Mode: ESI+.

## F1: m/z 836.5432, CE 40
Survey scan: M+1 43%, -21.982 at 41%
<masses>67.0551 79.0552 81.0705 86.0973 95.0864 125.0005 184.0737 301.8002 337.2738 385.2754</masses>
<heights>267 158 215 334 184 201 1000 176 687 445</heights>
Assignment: Ion C46H79NO10P+, likely [M+H]+ of C46H78NO10P; structure open. Likely class: Glycerophospholipids. Estimated probability 0.91. Observed at 230 s.

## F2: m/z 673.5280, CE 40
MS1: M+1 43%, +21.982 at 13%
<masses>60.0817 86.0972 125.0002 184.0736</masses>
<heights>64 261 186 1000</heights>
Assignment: sphingomyelin; SM 32:2;O2; C37H73N2O6P; [M+H]+. Observed at 231 s.

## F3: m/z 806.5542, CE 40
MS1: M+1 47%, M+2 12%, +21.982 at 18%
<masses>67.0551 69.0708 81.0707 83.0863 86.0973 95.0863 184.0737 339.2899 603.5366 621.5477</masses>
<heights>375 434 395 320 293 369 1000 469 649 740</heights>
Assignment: [M+H]+ of PS 36:1;O, C42H80NO11P. Estimated probability 0.92. Observed at 233 s.

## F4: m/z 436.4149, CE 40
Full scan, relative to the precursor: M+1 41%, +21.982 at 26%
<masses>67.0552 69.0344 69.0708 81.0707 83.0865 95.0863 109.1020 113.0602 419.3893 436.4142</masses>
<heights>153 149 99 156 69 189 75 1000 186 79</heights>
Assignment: Best ion formula, uncertain: C28H54NO2+. Estimated probability 0.79. Observed at 233 s.

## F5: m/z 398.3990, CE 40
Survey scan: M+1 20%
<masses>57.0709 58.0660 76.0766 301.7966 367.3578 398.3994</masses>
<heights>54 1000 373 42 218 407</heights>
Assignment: Ion C25H52NO2+, likely [M+H]+ of C25H51NO2; structure open. Likely class: Fatty Acyls. Estimated probability 0.99. Observed at 231 s.

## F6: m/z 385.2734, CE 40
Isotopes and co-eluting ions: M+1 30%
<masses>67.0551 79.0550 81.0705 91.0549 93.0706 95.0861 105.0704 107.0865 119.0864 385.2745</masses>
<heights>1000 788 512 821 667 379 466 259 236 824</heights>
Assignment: Composition C25H37O3+; not identified further. Possibly formed in the source. Estimated probability 0.99. Observed at 231 s.

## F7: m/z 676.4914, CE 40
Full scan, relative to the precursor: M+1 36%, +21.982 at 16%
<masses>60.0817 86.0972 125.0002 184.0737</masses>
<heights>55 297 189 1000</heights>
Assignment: Fragments are those of a phosphatidylcholine. Mass fits PC 28:1, C36H70NO8P, as [M+H]+. Observed at 232 s.

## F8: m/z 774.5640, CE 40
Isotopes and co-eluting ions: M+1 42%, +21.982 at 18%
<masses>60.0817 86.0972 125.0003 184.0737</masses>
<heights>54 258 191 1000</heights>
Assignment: Composition C42H81NO9P+; not identified further. Likely class: Glycerophospholipids. Estimated probability 0.95. Observed at 233 s.

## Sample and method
Organism or sample type: Homo sapiens
Acquired on: Thermo Q Exactive HF hybrid Orbitrap
Study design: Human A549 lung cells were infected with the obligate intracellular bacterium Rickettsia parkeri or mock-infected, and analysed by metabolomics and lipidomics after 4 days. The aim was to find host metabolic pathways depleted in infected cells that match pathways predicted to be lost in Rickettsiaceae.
Material: A549 cells
Time: 4 days
Treatment: mock infection (DMEM only)
Strain: A549
Study: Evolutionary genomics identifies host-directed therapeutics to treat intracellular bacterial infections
